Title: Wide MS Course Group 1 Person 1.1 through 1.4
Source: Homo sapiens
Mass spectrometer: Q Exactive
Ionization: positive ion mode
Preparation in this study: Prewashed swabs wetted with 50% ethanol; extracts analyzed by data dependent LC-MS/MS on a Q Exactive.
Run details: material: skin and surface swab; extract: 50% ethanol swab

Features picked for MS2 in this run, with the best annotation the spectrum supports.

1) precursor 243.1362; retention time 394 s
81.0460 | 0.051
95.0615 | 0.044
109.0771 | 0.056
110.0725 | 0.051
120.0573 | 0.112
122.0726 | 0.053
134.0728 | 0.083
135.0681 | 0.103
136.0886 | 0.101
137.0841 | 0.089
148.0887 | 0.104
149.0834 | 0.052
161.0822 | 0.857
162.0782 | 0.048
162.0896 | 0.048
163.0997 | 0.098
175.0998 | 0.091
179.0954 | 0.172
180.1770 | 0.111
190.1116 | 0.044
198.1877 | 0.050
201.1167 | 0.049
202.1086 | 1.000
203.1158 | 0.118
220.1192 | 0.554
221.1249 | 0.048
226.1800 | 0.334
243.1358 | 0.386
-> The ion is C12H15N6+. This ion alone may not settle the call.
Peak formulas, by exact mass: 109.0771: C6H9N2+; 161.0822: C8H9N4+ (C4H6N2 lost); 162.0782: C7H8N5+ (C5H7N lost); 202.1086: C10H12N5+ (C2H3N lost); 203.1158: C10H13N5+•; 243.1358: precursor

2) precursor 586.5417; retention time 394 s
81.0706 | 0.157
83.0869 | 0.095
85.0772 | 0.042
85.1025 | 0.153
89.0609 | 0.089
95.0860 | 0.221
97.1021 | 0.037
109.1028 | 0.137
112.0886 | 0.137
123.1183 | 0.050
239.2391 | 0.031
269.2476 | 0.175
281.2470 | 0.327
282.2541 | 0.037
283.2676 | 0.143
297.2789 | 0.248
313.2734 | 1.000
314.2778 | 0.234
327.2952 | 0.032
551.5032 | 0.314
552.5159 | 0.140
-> Head-group and chain ions give diacylglycerol: DG 16:0_16:0, C35H68O5, [M+NH4]+.
Peak formulas, by exact mass: 81.0706: C6H9+; 95.0860: C7H11+; 269.2476: C17H33O2+; 281.2470: C18H33O2+; 297.2789: C19H37O2+; 313.2734: C19H37O3+; 551.5032: C35H67O4+ (H2O + NH3 lost)

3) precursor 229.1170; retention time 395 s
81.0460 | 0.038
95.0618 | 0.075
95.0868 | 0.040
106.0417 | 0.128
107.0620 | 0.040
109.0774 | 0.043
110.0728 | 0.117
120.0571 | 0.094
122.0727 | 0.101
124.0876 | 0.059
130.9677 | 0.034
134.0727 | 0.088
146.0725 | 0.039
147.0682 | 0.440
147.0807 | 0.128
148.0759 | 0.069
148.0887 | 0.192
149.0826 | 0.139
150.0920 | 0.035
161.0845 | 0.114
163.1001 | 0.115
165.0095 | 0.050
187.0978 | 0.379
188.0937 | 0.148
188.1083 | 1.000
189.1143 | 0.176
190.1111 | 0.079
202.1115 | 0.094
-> Not annotated.

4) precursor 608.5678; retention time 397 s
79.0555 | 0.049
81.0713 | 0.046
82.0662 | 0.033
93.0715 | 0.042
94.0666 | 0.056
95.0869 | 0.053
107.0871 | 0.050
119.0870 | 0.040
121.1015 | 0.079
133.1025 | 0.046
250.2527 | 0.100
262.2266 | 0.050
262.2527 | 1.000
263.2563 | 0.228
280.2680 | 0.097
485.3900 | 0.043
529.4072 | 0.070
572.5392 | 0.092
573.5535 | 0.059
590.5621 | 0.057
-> Unassigned.

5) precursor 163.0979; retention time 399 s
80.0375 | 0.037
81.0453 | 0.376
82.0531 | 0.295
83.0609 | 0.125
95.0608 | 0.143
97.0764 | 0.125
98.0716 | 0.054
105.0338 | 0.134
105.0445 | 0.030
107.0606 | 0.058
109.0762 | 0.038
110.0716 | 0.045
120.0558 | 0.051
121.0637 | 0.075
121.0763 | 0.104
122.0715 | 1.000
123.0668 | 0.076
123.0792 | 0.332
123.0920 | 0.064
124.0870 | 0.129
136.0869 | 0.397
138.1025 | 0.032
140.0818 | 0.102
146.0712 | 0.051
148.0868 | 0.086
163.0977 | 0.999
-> The ion is C8H11N4+.
Peak formulas, by exact mass: 81.0453: C4H5N2+ (C4H6N2 lost); 83.0609: C4H7N2+ (C4H4N2 lost); 95.0608: C5H7N2+ (C3H4N2 lost); 97.0764: C5H9N2+ (C3H2N2 lost); 98.0716: C4H8N3+ (C4H3N lost); 107.0606: C6H7N2+ (C2H4N2 lost); 110.0716: C5H8N3+ (C3H3N lost); 120.0558: C6H6N3+ (C2H5N lost); 121.0763: C7H9N2+ (CH2N2 lost); 122.0715: C6H8N3+ (C2H3N lost); 123.0668: C5H7N4+ (C3H4 lost); 123.0792: C6H9N3+•; 123.0920: C7H11N2+ (CN2 lost); 124.0870: C6H10N3+ (C2HN lost); 136.0869: C7H10N3+ (HCN lost); 146.0712: C8H8N3+ (NH3 lost); 163.0977: precursor

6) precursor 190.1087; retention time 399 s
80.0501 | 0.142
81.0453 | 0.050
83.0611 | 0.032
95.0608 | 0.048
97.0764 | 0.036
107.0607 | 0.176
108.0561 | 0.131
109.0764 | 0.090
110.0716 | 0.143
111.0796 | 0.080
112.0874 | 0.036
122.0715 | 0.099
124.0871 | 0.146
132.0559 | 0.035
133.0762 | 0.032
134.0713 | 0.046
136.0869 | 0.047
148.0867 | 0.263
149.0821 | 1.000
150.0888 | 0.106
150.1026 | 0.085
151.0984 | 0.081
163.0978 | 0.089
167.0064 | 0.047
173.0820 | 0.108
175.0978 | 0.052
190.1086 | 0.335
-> The ion is C9H12N5+.
Peak formulas, by exact mass: 80.0501: C5H6N+; 81.0453: C4H5N2+; 95.0608: C5H7N2+ (C4H5N3 lost); 107.0607: C6H7N2+ (C3H5N3 lost); 108.0561: C5H6N3+ (C4H6N2 lost); 109.0764: C6H9N2+ (C3H3N3 lost); 110.0716: C5H8N3+ (C4H4N2 lost); 122.0715: C6H8N3+ (C3H4N2 lost); 124.0871: C6H10N3+ (C3H2N2 lost); 134.0713: C7H8N3+ (C2H4N2 lost); 136.0869: C7H10N3+ (C2H2N2 lost); 148.0867: C8H10N3+ (CH2N2 lost); 149.0821: C7H9N4+ (C2H3N lost); 150.1026: C8H12N3+ (CN2 lost); 151.0984: C7H11N4+ (C2HN lost); 163.0978: C8H11N4+ (HCN lost); 173.0820: C9H9N4+ (NH3 lost); 190.1086: precursor

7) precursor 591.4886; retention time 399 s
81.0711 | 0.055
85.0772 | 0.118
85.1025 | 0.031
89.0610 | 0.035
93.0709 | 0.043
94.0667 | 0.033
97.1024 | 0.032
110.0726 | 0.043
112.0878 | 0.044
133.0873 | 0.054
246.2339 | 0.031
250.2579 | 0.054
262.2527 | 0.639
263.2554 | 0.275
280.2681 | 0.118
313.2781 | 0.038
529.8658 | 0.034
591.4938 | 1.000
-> Not annotated.

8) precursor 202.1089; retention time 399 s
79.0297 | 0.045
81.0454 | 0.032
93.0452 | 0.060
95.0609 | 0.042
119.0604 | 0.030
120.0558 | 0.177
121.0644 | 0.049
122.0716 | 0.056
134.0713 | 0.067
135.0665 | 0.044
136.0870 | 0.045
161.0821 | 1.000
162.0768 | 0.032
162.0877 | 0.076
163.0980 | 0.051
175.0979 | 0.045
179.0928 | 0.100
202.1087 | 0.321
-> The ion is C10H12N5+.
Peak formulas, by exact mass: 79.0297: C4H3N2+; 93.0452: C5H5N2+; 95.0609: C5H7N2+; 120.0558: C6H6N3+ (C4H6N2 lost); 122.0716: C6H8N3+ (C4H4N2 lost); 134.0713: C7H8N3+ (C3H4N2 lost); 135.0665: C6H7N4+ (C4H5N lost); 136.0870: C7H10N3+ (C3H2N2 lost); 161.0821: C8H9N4+ (C2H3N lost); 163.0980: C8H11N4+ (C2HN lost); 175.0979: C9H11N4+ (HCN lost); 202.1087: precursor

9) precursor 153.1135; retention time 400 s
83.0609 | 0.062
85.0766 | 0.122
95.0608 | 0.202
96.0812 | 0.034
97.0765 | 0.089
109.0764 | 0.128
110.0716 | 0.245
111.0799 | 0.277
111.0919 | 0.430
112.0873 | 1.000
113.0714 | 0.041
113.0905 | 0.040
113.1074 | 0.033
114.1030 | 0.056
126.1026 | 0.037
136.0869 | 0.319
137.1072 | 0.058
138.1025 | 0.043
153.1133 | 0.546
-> The ion is C7H13N4+.
Peak formulas, by exact mass: 83.0609: C4H7N2+ (C3H6N2 lost); 85.0766: C4H9N2+ (C3H4N2 lost); 95.0608: C5H7N2+ (C2H6N2 lost); 97.0765: C5H9N2+ (C2H4N2 lost); 109.0764: C6H9N2+ (CH4N2 lost); 110.0716: C5H8N3+ (C2H5N lost); 111.0919: C6H11N2+ (CH2N2 lost); 112.0873: C5H10N3+ (C2H3N lost); 114.1030: C5H12N3+ (C2HN lost); 136.0869: C7H10N3+ (NH3 lost); 153.1133: precursor

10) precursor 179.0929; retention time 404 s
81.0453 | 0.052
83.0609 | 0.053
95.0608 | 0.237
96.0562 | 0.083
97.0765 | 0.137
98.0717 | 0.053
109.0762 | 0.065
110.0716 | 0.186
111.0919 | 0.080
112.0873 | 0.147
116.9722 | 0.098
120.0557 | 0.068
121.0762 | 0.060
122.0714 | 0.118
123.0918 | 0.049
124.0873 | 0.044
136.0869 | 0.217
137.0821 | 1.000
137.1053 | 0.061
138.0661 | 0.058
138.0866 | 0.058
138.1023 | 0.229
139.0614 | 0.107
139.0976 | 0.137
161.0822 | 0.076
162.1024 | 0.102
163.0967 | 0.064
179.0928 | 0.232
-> The ion is C8H11N4O+.
Peak formulas, by exact mass: 81.0453: C4H5N2+ (C4H6N2O lost); 83.0609: C4H7N2+ (C4H4N2O lost); 95.0608: C5H7N2+ (C3H4N2O lost); 96.0562: C4H6N3+ (C4H5NO lost); 97.0765: C5H9N2+ (C3H2N2O lost); 98.0717: C4H8N3+ (C4H3NO lost); 109.0762: C6H9N2+ (C2H2N2O lost); 110.0716: C5H8N3+ (C3H3NO lost); 111.0919: C6H11N2+ (C2N2O lost); 112.0873: C5H10N3+ (C3HNO lost); 120.0557: C6H6N3+ (C2H5NO lost); 121.0762: C7H9N2+ (CH2N2O lost); 122.0714: C6H8N3+ (C2H3NO lost); 123.0918: C7H11N2+ (CN2O lost); 124.0873: C6H10N3+ (C2HNO lost); 136.0869: C7H10N3+ (HNCO lost); 137.0821: C6H9N4+ (C2H2O lost); 138.0661: C6H8N3O+ (C2H3N lost); 139.0614: C5H7N4O+ (C3H4 lost); 161.0822: C8H9N4+ (H2O lost); 179.0928: precursor

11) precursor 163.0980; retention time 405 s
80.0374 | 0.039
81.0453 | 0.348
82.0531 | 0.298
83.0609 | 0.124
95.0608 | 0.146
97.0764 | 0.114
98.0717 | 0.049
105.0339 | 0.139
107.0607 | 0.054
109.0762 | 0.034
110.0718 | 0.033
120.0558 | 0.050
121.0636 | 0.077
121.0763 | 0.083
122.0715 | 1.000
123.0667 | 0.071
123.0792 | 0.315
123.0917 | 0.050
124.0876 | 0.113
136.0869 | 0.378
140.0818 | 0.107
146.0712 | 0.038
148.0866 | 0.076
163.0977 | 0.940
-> The ion is C8H11N4+.
Peak formulas, by exact mass: 81.0453: C4H5N2+ (C4H6N2 lost); 83.0609: C4H7N2+ (C4H4N2 lost); 95.0608: C5H7N2+ (C3H4N2 lost); 97.0764: C5H9N2+ (C3H2N2 lost); 98.0717: C4H8N3+ (C4H3N lost); 107.0607: C6H7N2+ (C2H4N2 lost); 120.0558: C6H6N3+ (C2H5N lost); 121.0763: C7H9N2+ (CH2N2 lost); 122.0715: C6H8N3+ (C2H3N lost); 123.0667: C5H7N4+ (C3H4 lost); 123.0792: C6H9N3+•; 123.0917: C7H11N2+ (CN2 lost); 124.0876: C6H10N3+ (C2HN lost); 136.0869: C7H10N3+ (HCN lost); 163.0977: precursor

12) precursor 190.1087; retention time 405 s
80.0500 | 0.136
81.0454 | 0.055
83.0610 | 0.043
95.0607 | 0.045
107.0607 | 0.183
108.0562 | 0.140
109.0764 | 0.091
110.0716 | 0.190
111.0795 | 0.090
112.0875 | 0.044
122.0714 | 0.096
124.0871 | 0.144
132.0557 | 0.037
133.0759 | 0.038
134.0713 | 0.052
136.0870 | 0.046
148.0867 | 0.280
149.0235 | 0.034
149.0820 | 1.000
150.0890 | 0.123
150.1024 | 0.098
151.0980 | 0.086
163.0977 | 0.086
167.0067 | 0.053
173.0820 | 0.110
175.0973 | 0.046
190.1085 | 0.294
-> The ion is C9H12N5+.
Peak formulas, by exact mass: 80.0500: C5H6N+; 81.0454: C4H5N2+; 83.0610: C4H7N2+; 95.0607: C5H7N2+ (C4H5N3 lost); 107.0607: C6H7N2+ (C3H5N3 lost); 108.0562: C5H6N3+ (C4H6N2 lost); 109.0764: C6H9N2+ (C3H3N3 lost); 110.0716: C5H8N3+ (C4H4N2 lost); 112.0875: C5H10N3+ (C4H2N2 lost); 122.0714: C6H8N3+ (C3H4N2 lost); 124.0871: C6H10N3+ (C3H2N2 lost); 134.0713: C7H8N3+ (C2H4N2 lost); 136.0870: C7H10N3+ (C2H2N2 lost); 148.0867: C8H10N3+ (CH2N2 lost); 149.0820: C7H9N4+ (C2H3N lost); 150.1024: C8H12N3+ (CN2 lost); 151.0980: C7H11N4+ (C2HN lost); 163.0977: C8H11N4+ (HCN lost); 173.0820: C9H9N4+ (NH3 lost); 190.1085: precursor

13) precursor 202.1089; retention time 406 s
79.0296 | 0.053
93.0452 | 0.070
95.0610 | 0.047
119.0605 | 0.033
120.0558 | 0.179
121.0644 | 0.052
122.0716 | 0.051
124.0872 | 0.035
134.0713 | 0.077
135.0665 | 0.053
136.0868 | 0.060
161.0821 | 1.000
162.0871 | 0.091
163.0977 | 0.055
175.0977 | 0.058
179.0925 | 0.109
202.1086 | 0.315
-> The ion is C10H12N5+.
Peak formulas, by exact mass: 79.0296: C4H3N2+; 93.0452: C5H5N2+; 95.0610: C5H7N2+; 120.0558: C6H6N3+ (C4H6N2 lost); 122.0716: C6H8N3+ (C4H4N2 lost); 134.0713: C7H8N3+ (C3H4N2 lost); 135.0665: C6H7N4+ (C4H5N lost); 136.0868: C7H10N3+ (C3H2N2 lost); 161.0821: C8H9N4+ (C2H3N lost); 163.0977: C8H11N4+ (C2HN lost); 175.0977: C9H11N4+ (HCN lost); 202.1086: precursor

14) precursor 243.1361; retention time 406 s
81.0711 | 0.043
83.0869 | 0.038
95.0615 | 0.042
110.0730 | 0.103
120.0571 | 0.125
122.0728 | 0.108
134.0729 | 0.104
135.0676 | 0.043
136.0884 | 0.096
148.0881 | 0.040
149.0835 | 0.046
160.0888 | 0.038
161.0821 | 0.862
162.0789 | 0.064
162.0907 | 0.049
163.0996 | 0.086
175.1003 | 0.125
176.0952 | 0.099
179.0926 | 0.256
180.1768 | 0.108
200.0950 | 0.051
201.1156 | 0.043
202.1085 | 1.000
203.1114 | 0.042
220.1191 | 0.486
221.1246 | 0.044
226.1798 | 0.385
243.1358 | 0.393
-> The ion is C12H15N6+. This ion alone may not settle the call.
Peak formulas, by exact mass: 161.0821: C8H9N4+ (C4H6N2 lost); 202.1085: C10H12N5+ (C2H3N lost); 243.1358: precursor

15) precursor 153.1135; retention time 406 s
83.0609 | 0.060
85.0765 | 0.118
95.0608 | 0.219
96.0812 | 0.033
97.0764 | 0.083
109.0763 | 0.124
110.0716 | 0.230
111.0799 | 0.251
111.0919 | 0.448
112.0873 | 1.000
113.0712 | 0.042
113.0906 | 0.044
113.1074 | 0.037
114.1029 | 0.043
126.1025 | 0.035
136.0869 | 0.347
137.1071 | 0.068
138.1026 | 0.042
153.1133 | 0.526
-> The ion is C7H13N4+.
Peak formulas, by exact mass: 83.0609: C4H7N2+ (C3H6N2 lost); 85.0765: C4H9N2+ (C3H4N2 lost); 95.0608: C5H7N2+ (C2H6N2 lost); 97.0764: C5H9N2+ (C2H4N2 lost); 109.0763: C6H9N2+ (CH4N2 lost); 110.0716: C5H8N3+ (C2H5N lost); 111.0919: C6H11N2+ (CH2N2 lost); 112.0873: C5H10N3+ (C2H3N lost); 114.1029: C5H12N3+ (C2HN lost); 136.0869: C7H10N3+ (NH3 lost); 153.1133: precursor

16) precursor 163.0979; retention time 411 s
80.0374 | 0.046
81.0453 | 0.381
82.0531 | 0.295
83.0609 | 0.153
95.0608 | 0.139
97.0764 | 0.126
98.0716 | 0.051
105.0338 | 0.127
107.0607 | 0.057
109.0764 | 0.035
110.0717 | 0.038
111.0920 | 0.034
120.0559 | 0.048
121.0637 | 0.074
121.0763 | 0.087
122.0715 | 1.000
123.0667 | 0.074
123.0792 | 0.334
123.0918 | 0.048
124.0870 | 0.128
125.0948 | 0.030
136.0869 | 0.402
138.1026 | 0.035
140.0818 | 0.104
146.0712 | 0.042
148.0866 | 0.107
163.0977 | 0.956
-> The ion is C8H11N4+.
Peak formulas, by exact mass: 81.0453: C4H5N2+ (C4H6N2 lost); 83.0609: C4H7N2+ (C4H4N2 lost); 95.0608: C5H7N2+ (C3H4N2 lost); 97.0764: C5H9N2+ (C3H2N2 lost); 98.0716: C4H8N3+ (C4H3N lost); 107.0607: C6H7N2+ (C2H4N2 lost); 120.0559: C6H6N3+ (C2H5N lost); 121.0763: C7H9N2+ (CH2N2 lost); 122.0715: C6H8N3+ (C2H3N lost); 123.0667: C5H7N4+ (C3H4 lost); 123.0792: C6H9N3+•; 123.0918: C7H11N2+ (CN2 lost); 124.0870: C6H10N3+ (C2HN lost); 136.0869: C7H10N3+ (HCN lost); 146.0712: C8H8N3+ (NH3 lost); 163.0977: precursor

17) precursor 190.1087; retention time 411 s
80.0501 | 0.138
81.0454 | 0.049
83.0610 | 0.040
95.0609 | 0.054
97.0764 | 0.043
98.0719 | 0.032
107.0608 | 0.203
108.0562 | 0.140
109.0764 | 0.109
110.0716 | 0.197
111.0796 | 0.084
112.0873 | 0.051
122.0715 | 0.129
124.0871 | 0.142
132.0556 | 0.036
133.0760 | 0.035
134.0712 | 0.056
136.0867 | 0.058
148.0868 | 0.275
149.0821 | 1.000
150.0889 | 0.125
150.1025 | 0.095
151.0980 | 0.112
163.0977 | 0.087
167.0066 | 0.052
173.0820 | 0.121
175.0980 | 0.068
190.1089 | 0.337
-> The ion is C9H12N5+.
Peak formulas, by exact mass: 80.0501: C5H6N+; 81.0454: C4H5N2+; 83.0610: C4H7N2+; 95.0609: C5H7N2+ (C4H5N3 lost); 97.0764: C5H9N2+ (C4H3N3 lost); 107.0608: C6H7N2+ (C3H5N3 lost); 108.0562: C5H6N3+ (C4H6N2 lost); 109.0764: C6H9N2+ (C3H3N3 lost); 110.0716: C5H8N3+ (C4H4N2 lost); 112.0873: C5H10N3+ (C4H2N2 lost); 122.0715: C6H8N3+ (C3H4N2 lost); 124.0871: C6H10N3+ (C3H2N2 lost); 134.0712: C7H8N3+ (C2H4N2 lost); 136.0867: C7H10N3+ (C2H2N2 lost); 148.0868: C8H10N3+ (CH2N2 lost); 149.0821: C7H9N4+ (C2H3N lost); 150.1025: C8H12N3+ (CN2 lost); 151.0980: C7H11N4+ (C2HN lost); 163.0977: C8H11N4+ (HCN lost); 173.0820: C9H9N4+ (NH3 lost); 190.1089: precursor

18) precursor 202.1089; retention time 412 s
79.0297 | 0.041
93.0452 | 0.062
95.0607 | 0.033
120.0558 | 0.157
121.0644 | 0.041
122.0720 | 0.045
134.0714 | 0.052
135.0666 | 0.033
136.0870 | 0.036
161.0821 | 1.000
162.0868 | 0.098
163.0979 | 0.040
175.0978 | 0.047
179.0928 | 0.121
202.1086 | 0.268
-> The ion is C10H12N5+.
Peak formulas, by exact mass: 79.0297: C4H3N2+; 93.0452: C5H5N2+; 120.0558: C6H6N3+ (C4H6N2 lost); 122.0720: C6H8N3+ (C4H4N2 lost); 134.0714: C7H8N3+ (C3H4N2 lost); 161.0821: C8H9N4+ (C2H3N lost); 163.0979: C8H11N4+ (C2HN lost); 175.0978: C9H11N4+ (HCN lost); 202.1086: precursor

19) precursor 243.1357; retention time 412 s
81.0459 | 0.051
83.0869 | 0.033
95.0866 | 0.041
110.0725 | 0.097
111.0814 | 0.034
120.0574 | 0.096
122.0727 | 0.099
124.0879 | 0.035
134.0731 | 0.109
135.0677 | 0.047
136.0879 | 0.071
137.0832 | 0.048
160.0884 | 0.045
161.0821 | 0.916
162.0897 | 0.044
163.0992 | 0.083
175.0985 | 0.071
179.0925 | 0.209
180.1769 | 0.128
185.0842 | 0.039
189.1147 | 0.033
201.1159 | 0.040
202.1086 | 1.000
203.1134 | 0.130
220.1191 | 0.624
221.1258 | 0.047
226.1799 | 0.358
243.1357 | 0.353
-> The ion is C12H15N6+. This ion alone may not settle the call.
Peak formulas, by exact mass: 136.0879: C7H10N3+; 137.0832: C6H9N4+; 161.0821: C8H9N4+ (C4H6N2 lost); 175.0985: C9H11N4+ (C3H4N2 lost); 202.1086: C10H12N5+ (C2H3N lost); 243.1357: precursor

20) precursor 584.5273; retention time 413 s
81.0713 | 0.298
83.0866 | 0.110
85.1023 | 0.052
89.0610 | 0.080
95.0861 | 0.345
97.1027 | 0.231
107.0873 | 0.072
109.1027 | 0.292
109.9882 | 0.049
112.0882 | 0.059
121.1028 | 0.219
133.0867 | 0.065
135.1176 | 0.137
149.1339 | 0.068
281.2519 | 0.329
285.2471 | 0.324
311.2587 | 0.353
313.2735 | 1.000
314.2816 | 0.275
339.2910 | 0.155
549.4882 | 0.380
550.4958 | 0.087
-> Head-group and chain ions give diacylglycerol: DG 16:0_16:1, C35H66O5, [M+NH4]+.
Peak formulas, by exact mass: 95.0861: C7H11+; 135.1176: C10H15+; 311.2587: C19H35O3+; 313.2735: C19H37O3+; 339.2910: C21H39O3+; 549.4882: C35H65O4+ (H2O + NH3 lost)

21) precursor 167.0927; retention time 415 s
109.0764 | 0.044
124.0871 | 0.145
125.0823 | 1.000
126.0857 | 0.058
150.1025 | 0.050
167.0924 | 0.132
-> The ion is C7H11N4O+. Likely class: Organonitrogen compounds.
Peak formulas, by exact mass: 109.0764: C6H9N2+ (CH2N2O lost); 124.0871: C6H10N3+ (HNCO lost); 125.0823: C5H9N4+ (C2H2O lost); 167.0924: precursor

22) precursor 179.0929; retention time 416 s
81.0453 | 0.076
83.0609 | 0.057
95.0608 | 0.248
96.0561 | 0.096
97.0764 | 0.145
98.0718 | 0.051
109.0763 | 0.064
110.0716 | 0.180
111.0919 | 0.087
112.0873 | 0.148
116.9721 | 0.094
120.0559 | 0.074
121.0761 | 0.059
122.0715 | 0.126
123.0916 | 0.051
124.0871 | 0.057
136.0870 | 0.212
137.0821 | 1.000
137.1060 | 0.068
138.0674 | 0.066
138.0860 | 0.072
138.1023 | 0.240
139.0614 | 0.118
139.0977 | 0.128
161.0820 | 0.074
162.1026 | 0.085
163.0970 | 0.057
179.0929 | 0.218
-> The ion is C8H11N4O+.
Peak formulas, by exact mass: 81.0453: C4H5N2+ (C4H6N2O lost); 83.0609: C4H7N2+ (C4H4N2O lost); 95.0608: C5H7N2+ (C3H4N2O lost); 96.0561: C4H6N3+ (C4H5NO lost); 97.0764: C5H9N2+ (C3H2N2O lost); 98.0718: C4H8N3+ (C4H3NO lost); 109.0763: C6H9N2+ (C2H2N2O lost); 110.0716: C5H8N3+ (C3H3NO lost); 111.0919: C6H11N2+ (C2N2O lost); 112.0873: C5H10N3+ (C3HNO lost); 120.0559: C6H6N3+ (C2H5NO lost); 121.0761: C7H9N2+ (CH2N2O lost); 122.0715: C6H8N3+ (C2H3NO lost); 123.0916: C7H11N2+ (CN2O lost); 124.0871: C6H10N3+ (C2HNO lost); 136.0870: C7H10N3+ (HNCO lost); 137.0821: C6H9N4+ (C2H2O lost); 139.0614: C5H7N4O+ (C3H4 lost); 161.0820: C8H9N4+ (H2O lost); 179.0929: precursor
